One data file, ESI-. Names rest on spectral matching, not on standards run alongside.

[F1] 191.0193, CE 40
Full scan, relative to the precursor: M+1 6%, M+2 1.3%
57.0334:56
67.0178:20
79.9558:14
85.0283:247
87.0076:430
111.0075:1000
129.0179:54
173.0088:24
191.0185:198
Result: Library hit: Citric acid; C6H8O7; [M-H]-; O=C(O)CC(O)(CC(=O)O)C(=O)O. Compound class: Organic acids and derivatives > Carboxylic acids and derivatives. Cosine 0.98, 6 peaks. RT 274 s.
Annotated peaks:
  57.0334 = C3H5O-
  85.0283 = C4H5O2-
  87.0076 = C3H3O3-
  111.0075 = C5H3O3- (loss of CH4O4)
  129.0179 = C5H5O4- (loss of CH2O3)
  173.0088 = C6H5O6- (loss of H2O)
  191.0185 = C6H7O7- (precursor)

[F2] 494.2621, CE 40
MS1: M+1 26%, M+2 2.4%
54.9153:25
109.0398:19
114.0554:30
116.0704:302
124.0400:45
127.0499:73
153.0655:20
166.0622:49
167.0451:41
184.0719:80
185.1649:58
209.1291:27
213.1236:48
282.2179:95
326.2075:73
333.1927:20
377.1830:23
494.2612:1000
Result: Ion C23H36N5O7-, likely [M-H]- of C23H37N5O7; structure open. Class: Polypeptides. RT 274 s.
Annotated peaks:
  109.0398 = C5H5N2O-
  114.0554 = C5H8NO2-
  116.0704 = C5H10NO2-
  124.0400 = C6H6NO2-
  127.0499 = C5H7N2O2-
  153.0655 = C7H9N2O2-
  167.0451 = C7H7N2O3-
  184.0719 = C7H10N3O3-
  185.1649 = C10H21N2O-
  209.1291 = C11H17N2O2-
  213.1236 = C10H17N2O3-
  494.2612 = C23H36N5O7- (precursor)

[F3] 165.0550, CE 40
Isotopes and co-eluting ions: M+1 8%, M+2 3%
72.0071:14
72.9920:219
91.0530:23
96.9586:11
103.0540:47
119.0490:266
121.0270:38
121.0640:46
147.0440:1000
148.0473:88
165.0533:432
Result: [M-H]- of 3-phenyllactic acid (C9H10O3); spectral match. O=C(O)C(O)Cc1ccccc1 Ambiguous: Tropic acid (O=C(O)C(CO)c1ccccc1) fits too. (Phenylpropanoic acids). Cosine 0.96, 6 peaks. RT 274 s.
Annotated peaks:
  72.9920 = C2HO3- (loss of C7H8)
  103.0540 = C8H7- (loss of CH2O3)
  119.0490 = C8H7O- (loss of CH2O2)
  147.0440 = C9H7O2- (loss of H2O)
  165.0533 = C9H9O3- (precursor)

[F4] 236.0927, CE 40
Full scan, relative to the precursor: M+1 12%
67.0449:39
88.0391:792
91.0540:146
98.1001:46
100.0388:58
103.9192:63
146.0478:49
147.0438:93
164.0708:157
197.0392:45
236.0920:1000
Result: The ion is C12H14NO4-. Class: Carboxylic acids and derivatives. RT 274 s.
Annotated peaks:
  88.0391 = C3H6NO2-
  91.0540 = C7H7-
  100.0388 = C4H6NO2-
  147.0438 = C9H7O2- (loss of C3H7NO2)
  164.0708 = C9H10NO2- (loss of C3H4O2)
  236.0920 = C12H14NO4- (precursor)

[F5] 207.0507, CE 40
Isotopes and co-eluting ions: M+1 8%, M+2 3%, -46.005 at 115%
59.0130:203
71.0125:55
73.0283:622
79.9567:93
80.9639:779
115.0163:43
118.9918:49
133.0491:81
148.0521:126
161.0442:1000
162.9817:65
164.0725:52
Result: The ion is C7H11O7-. RT 274 s.
Annotated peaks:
  59.0130 = C2H3O2-
  71.0125 = C3H3O2-
  73.0283 = C3H5O2-
  133.0491 = C5H9O4- (loss of C2H2O3)
  161.0442 = C6H9O5- (loss of CH2O2)

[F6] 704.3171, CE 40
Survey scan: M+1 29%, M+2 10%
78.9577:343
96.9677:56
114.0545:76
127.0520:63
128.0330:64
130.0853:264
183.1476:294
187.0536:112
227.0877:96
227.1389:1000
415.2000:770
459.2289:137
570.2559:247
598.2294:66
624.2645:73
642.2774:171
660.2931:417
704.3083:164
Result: No confident match or formula. RT 274 s.

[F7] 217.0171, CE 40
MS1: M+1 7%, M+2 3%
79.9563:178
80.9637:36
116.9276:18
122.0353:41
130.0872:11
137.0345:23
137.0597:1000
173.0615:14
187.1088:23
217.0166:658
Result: Ion C8H9O5S-, likely [M-H]- of C8H10O5S; structure open. Class: Organic sulfuric acids and derivatives. RT 274 s.
Annotated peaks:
  137.0597 = C8H9O2- (loss of SO3)
  217.0166 = C8H9O5S- (precursor)
Possible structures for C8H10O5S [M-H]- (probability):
  2-methoxy-4-methylphenol sulfate, COc1cc(C)ccc1OS(=O)(=O)O (0.26)
  not listed (0.74)

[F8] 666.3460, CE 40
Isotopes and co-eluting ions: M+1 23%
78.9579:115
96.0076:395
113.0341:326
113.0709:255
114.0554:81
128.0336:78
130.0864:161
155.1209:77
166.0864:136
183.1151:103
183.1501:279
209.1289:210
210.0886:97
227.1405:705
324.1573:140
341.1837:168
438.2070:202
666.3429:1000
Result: Ion C30H48N7O10-, likely [M-H]- of C30H49N7O10; structure open. RT 274 s.
Annotated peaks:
  96.0076 = C4H2NO2-
  113.0341 = C4H5N2O2-
  113.0709 = C5H9N2O-
  114.0554 = C5H8NO2-
  128.0336 = C5H6NO3-
  130.0864 = C6H12NO2-
  166.0864 = C9H12NO2-
  183.1151 = C14H15-
  183.1501 = C10H19N2O-
  209.1289 = C11H17N2O2-
  341.1837 = C20H25N2O3-
  666.3429 = C30H48N7O10- (precursor)

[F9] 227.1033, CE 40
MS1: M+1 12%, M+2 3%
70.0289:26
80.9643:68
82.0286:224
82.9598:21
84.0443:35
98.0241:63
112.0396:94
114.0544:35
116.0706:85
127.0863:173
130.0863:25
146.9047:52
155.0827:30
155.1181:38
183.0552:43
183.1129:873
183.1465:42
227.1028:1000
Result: The ion is C10H15N2O4-. Class: Carboxylic acids and derivatives. RT 275 s.
Annotated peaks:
  82.0286 = C4H4NO-
  84.0443 = C4H6NO-
  98.0241 = C4H4NO2-
  112.0396 = C5H6NO2-
  114.0544 = C5H8NO2-
  116.0706 = C5H10NO2-
  127.0863 = C6H11N2O-
  155.1181 = C8H15N2O- (loss of C2O3)
  183.1129 = C9H15N2O2- (loss of CO2)
  227.1028 = C10H15N2O4- (precursor)

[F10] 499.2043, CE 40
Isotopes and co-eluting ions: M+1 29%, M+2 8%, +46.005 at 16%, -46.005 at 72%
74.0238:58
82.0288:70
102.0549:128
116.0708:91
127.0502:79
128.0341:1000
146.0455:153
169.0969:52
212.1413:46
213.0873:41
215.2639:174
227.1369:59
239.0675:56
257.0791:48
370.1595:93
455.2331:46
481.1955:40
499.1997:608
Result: The ion is C21H31N4O10-. RT 275 s.
Annotated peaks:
  74.0238 = C2H4NO2-
  82.0288 = C4H4NO-
  102.0549 = C4H8NO2-
  116.0708 = C5H10NO2-
  127.0502 = C5H7N2O2-
  128.0341 = C5H6NO3-
  146.0455 = C5H8NO4-
  169.0969 = C8H13N2O2-
  212.1413 = C15H18N-
  213.0873 = C9H13N2O4-
  227.1369 = C11H19N2O3-
  370.1595 = C16H24N3O7-
  499.1997 = C21H31N4O10- (precursor)

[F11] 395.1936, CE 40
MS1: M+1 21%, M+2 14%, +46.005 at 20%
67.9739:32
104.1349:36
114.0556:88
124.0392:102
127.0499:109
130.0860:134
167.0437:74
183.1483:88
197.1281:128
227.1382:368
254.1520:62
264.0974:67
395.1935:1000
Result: Ion C18H27N4O6-, likely [M-H]- of C18H28N4O6; structure open. Class: Polypeptides. RT 275 s.
Annotated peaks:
  114.0556 = C5H8NO2-
  124.0392 = C6H6NO2-
  127.0499 = C5H7N2O2-
  130.0860 = C6H12NO2-
  167.0437 = C7H7N2O3-
  183.1483 = C10H19N2O-
  197.1281 = C10H17N2O2-
  227.1382 = C11H19N2O3-
  254.1520 = C17H20NO-
  264.0974 = C12H14N3O4-
  395.1935 = C18H27N4O6- (precursor)
Possible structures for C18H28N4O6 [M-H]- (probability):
  CCC(C)C(NC(=O)C1CCCN1C(=O)CNC(=O)C1CCC(=O)N1)C(=O)O (in silico) (0.09)
  CC(C)CC(NC(=O)C1CCCN1C(=O)CNC(=O)C1CCC(=O)N1)C(=O)O (in silico) (0.07)
  not listed (0.84)

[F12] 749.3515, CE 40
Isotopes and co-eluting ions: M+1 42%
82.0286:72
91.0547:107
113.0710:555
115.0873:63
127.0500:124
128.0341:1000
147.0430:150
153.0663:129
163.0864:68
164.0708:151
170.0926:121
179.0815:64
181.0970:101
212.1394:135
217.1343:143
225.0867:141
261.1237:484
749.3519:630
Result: Ion C38H49N6O10-, likely [M-H]- of C38H50N6O10; structure open. Class: Carboxylic acids and derivatives. RT 275 s.
Annotated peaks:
  82.0286 = C4H4NO-
  91.0547 = C7H7-
  113.0710 = C5H9N2O-
  115.0873 = C5H11N2O-
  127.0500 = C5H7N2O2-
  128.0341 = C5H6NO3-
  147.0430 = C9H7O2-
  153.0663 = C7H9N2O2-
  163.0864 = C9H11N2O-
  164.0708 = C9H10NO2-
  170.0926 = C7H12N3O2-
  179.0815 = C9H11N2O2-
  181.0970 = C9H13N2O2-
  212.1394 = C10H18N3O2-
  217.1343 = C13H17N2O-
  261.1237 = C14H17N2O3-
  749.3519 = C38H49N6O10- (precursor)
Possible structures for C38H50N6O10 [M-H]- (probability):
  CC(C)C(NC(=O)C1CCCN1C(=O)C(N)Cc1ccc(O)cc1)C(=O)NC(CCC(=O)O)C(=O)N1CCCC1C(=O)NC(Cc1ccccc1)C(=O)O (0.44)
  CC(C)C(NC(=O)C(N)Cc1ccc(O)cc1)C(=O)N1CCCC1C(=O)NC(CCC(=O)O)C(=O)N1CCCC1C(=O)NC(Cc1ccccc1)C(=O)O (0.13)
  not listed (0.43)

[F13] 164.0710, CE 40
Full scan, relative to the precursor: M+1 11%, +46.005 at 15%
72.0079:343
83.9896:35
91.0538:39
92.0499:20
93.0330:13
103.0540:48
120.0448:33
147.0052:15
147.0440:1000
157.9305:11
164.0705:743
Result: The ion is C9H10NO2-. Class: Carboxylic acids and derivatives. RT 275 s.
Annotated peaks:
  72.0079 = C2H2NO2- (loss of C7H8)
  103.0540 = C8H7- (loss of CH3NO2)
  147.0440 = C9H7O2- (loss of NH3)
  164.0705 = C9H10NO2- (precursor)

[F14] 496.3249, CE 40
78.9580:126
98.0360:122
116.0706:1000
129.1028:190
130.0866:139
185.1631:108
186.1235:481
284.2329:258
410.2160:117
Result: No annotation. RT 275 s.

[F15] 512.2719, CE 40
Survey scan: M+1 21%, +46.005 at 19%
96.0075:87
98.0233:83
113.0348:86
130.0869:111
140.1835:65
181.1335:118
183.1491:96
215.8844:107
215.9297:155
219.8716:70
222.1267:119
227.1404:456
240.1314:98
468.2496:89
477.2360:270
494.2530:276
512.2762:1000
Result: No confident match or formula. RT 275 s.

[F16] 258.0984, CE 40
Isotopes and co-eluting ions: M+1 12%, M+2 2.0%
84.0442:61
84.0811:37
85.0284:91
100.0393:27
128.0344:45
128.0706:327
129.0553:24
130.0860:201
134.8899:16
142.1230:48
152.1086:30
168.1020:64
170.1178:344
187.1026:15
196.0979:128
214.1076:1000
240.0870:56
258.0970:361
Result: Tentative composition C11H16NO6-. RT 275 s.
Annotated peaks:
  84.0442 = C4H6NO-
  85.0284 = C4H5O2-
  128.0344 = C5H6NO3-
  128.0706 = C6H10NO2-
  130.0860 = C6H12NO2-
  142.1230 = C8H16NO-
  168.1020 = C9H14NO2- (loss of C2H2O4)
  170.1178 = C9H16NO2- (loss of C2O4)
  214.1076 = C10H16NO4- (loss of CO2)
  240.0870 = C11H14NO5- (loss of H2O)
  258.0970 = C11H16NO6- (precursor)
Possible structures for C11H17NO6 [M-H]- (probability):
  2-(oxane-2-carbonylamino)pentanedioic acid, O=C(O)CCC(NC(=O)C1CCCCO1)C(=O)O (0.05)
  O=C(O)CCC(C(=O)O)N1CCCCC1C(=O)O (in silico) (0.04)
  2-[(2-methyloxolane-2-carbonyl)amino]pentanedioic acid, CC1(C(=O)NC(CCC(=O)O)C(=O)O)CCCO1 (0.04)
  not listed (0.87)

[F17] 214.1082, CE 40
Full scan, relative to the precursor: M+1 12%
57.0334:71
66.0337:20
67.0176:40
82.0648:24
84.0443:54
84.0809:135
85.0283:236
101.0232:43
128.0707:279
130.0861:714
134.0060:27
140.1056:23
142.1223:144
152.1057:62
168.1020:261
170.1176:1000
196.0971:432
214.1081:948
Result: The ion is C10H16NO4-. Class: Carboxylic acids and derivatives. RT 275 s.
Annotated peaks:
  57.0334 = C3H5O-
  84.0443 = C4H6NO-
  84.0809 = C5H10N-
  85.0283 = C4H5O2-
  101.0232 = C4H5O3-
  128.0707 = C6H10NO2- (loss of C4H6O2)
  130.0861 = C6H12NO2- (loss of C4H4O2)
  142.1223 = C8H16NO- (loss of C2O3)
  152.1057 = C9H14NO- (loss of CH2O3)
  168.1020 = C9H14NO2- (loss of CH2O2)
  170.1176 = C9H16NO2- (loss of CO2)
  196.0971 = C10H14NO3- (loss of H2O)
  214.1081 = C10H16NO4- (precursor)

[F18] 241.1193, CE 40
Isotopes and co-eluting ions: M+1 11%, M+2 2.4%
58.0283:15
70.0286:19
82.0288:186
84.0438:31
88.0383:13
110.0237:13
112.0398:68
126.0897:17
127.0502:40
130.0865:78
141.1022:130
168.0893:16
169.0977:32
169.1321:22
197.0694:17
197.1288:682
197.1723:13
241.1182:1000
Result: The ion is C11H17N2O4-. Class: Carboxylic acids and derivatives. May be an in-source fragment. RT 275 s.
Annotated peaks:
  82.0288 = C4H4NO-
  84.0438 = C4H6NO-
  112.0398 = C5H6NO2-
  127.0502 = C5H7N2O2-
  130.0865 = C6H12NO2-
  141.1022 = C7H13N2O-
  169.0977 = C8H13N2O2- (loss of C3H4O2)
  197.1288 = C10H17N2O2- (loss of CO2)
  241.1182 = C11H17N2O4- (precursor)

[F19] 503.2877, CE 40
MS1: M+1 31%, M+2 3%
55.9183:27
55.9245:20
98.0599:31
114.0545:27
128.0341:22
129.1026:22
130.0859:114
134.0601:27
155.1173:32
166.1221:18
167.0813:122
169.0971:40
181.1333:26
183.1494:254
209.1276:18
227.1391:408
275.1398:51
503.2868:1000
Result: Ion C26H39N4O6-, likely [M-H]- of C26H40N4O6; structure open. RT 276 s.
Annotated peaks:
  98.0599 = C5H8NO-
  114.0545 = C5H8NO2-
  128.0341 = C5H6NO3-
  129.1026 = C6H13N2O-
  130.0859 = C6H12NO2-
  134.0601 = C8H8NO-
  155.1173 = C8H15N2O-
  166.1221 = C10H16NO-
  167.0813 = C8H11N2O2-
  169.0971 = C8H13N2O2-
  181.1333 = C10H17N2O-
  183.1494 = C10H19N2O-
  209.1276 = C11H17N2O2-
  227.1391 = C11H19N2O3-
  503.2868 = C26H39N4O6- (precursor)

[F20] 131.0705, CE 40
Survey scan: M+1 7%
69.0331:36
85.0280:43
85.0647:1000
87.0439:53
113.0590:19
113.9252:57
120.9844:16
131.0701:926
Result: The ion is C6H11O3-. Class: Fatty Acyls. RT 276 s.
Annotated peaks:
  85.0280 = C4H5O2- (loss of C2H6O)
  85.0647 = C5H9O- (loss of CH2O2)
  87.0439 = C4H7O2- (loss of C2H4O)
  131.0701 = C6H11O3- (precursor)

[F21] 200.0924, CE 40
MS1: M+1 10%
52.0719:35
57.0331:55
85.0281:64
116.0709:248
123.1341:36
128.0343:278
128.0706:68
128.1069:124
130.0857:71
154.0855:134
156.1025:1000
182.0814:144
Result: The ion is C9H14NO4-. Class: Carboxylic acids and derivatives. RT 276 s.
Annotated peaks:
  57.0331 = C3H5O-
  85.0281 = C4H5O2-
  116.0709 = C5H10NO2- (loss of C4H4O2)
  128.0343 = C5H6NO3- (loss of C4H8O)
  128.0706 = C6H10NO2- (loss of C3H4O2)
  128.1069 = C7H14NO- (loss of C2O3)
  130.0857 = C6H12NO2- (loss of C3H2O2)
  154.0855 = C8H12NO2- (loss of CH2O2)
  156.1025 = C8H14NO2- (loss of CO2)
  182.0814 = C9H12NO3- (loss of H2O)

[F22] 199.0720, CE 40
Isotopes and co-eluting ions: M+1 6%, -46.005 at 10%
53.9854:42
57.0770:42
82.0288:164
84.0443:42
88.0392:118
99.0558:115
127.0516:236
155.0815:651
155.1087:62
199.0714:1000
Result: The ion is C8H11N2O4-. Class: Carboxylic acids and derivatives. May be an in-source fragment. RT 276 s.
Annotated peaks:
  82.0288 = C4H4NO-
  84.0443 = C4H6NO-
  88.0392 = C3H6NO2-
  99.0558 = C4H7N2O-
  155.0815 = C7H11N2O2- (loss of CO2)
  199.0714 = C8H11N2O4- (precursor)

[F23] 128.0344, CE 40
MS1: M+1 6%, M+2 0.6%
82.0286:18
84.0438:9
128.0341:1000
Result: The ion is C5H6NO3-. Class: Carboxylic acids and derivatives. May be an in-source fragment. RT 276 s.
Annotated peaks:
  82.0286 = C4H4NO- (loss of CH2O2)
  84.0438 = C4H6NO- (loss of CO2)
  128.0341 = C5H6NO3- (precursor)

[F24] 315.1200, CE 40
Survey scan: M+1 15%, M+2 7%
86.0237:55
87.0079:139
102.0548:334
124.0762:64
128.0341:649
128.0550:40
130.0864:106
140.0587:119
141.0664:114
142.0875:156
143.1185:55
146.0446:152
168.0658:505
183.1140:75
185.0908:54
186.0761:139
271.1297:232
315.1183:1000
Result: The ion is C13H19N2O7-. Class: Carboxylic acids and derivatives. RT 276 s.
Annotated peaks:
  86.0237 = C3H4NO2-
  87.0079 = C3H3O3-
  102.0548 = C4H8NO2-
  124.0762 = C7H10NO-
  128.0341 = C5H6NO3-
  130.0864 = C6H12NO2-
  141.0664 = C6H9N2O2-
  143.1185 = C7H15N2O-
  146.0446 = C5H8NO4-
  168.0658 = C8H10NO3-
  185.0908 = C8H13N2O3-
  186.0761 = C8H12NO4-
  271.1297 = C12H19N2O5- (loss of CO2)
  315.1183 = C13H19N2O7- (precursor)

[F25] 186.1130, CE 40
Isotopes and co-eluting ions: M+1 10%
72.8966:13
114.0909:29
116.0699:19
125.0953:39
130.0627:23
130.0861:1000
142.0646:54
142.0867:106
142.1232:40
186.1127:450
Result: Ion C9H16NO3-, likely [M-H]- of C9H17NO3; structure open. Class: Carboxylic acids and derivatives. RT 276 s.
Annotated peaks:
  130.0861 = C6H12NO2- (loss of C3H4O)
  142.0867 = C7H12NO2- (loss of C2H4O)
  186.1127 = C9H16NO3- (precursor)

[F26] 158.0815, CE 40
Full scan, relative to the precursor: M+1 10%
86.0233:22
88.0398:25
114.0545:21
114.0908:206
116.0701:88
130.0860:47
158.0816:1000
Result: The ion is C7H12NO3-. Class: Carboxylic acids and derivatives. RT 276 s.
Annotated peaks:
  86.0233 = C3H4NO2- (loss of C4H8O)
  88.0398 = C3H6NO2- (loss of C4H6O)
  114.0545 = C5H8NO2- (loss of C2H4O)
  114.0908 = C6H12NO- (loss of CO2)
  116.0701 = C5H10NO2- (loss of C2H2O)
  130.0860 = C6H12NO2- (loss of CO)
  158.0816 = C7H12NO3- (precursor)

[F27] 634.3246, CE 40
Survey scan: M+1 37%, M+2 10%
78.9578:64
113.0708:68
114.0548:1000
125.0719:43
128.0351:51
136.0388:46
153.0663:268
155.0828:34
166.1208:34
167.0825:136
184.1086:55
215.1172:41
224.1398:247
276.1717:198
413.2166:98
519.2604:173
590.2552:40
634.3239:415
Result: Ion C34H44N5O7-, likely [M-H]- of C34H45N5O7; structure open. RT 277 s.
Annotated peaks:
  113.0708 = C5H9N2O-
  114.0548 = C5H8NO2-
  125.0719 = C6H9N2O-
  128.0351 = C5H6NO3-
  136.0388 = C7H6NO2-
  153.0663 = C7H9N2O2-
  167.0825 = C8H11N2O2-
  184.1086 = C8H14N3O2-
  215.1172 = C13H15N2O-
  634.3239 = C34H44N5O7- (precursor)

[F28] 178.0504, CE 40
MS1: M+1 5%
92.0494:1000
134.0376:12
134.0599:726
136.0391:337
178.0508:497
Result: Ion C9H8NO3-, likely [M-H]- of C9H9NO3; structure open. RT 277 s.
Annotated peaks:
  92.0494 = C6H6N- (loss of C3H2O3)
  134.0599 = C8H8NO- (loss of CO2)
  136.0391 = C7H6NO2- (loss of C2H2O)
  178.0508 = C9H8NO3- (precursor)
Possible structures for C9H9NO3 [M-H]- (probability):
  N-Acetylanthranilic acid, CC(=O)Nc1ccccc1C(=O)O (0.28)
  4-Acetamidobenzoic acid, CC(=O)Nc1ccc(C(=O)O)cc1 (0.19)
  not listed (0.53)

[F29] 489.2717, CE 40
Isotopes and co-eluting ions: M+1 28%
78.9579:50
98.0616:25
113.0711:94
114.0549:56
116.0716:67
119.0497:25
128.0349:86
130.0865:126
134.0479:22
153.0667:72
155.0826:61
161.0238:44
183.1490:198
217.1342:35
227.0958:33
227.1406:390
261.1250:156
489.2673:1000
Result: The ion is C25H37N4O6-. Class: Carboxylic acids and derivatives. RT 277 s.
Annotated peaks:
  98.0616 = C5H8NO-
  113.0711 = C5H9N2O-
  114.0549 = C5H8NO2-
  116.0716 = C5H10NO2-
  119.0497 = C8H7O-
  128.0349 = C5H6NO3-
  130.0865 = C6H12NO2-
  153.0667 = C7H9N2O2-
  161.0238 = C9H5O3-
  183.1490 = C10H19N2O-
  217.1342 = C13H17N2O-
  227.0958 = C5H15N4O6-
  261.1250 = C19H17O-
  489.2673 = C25H37N4O6- (precursor)
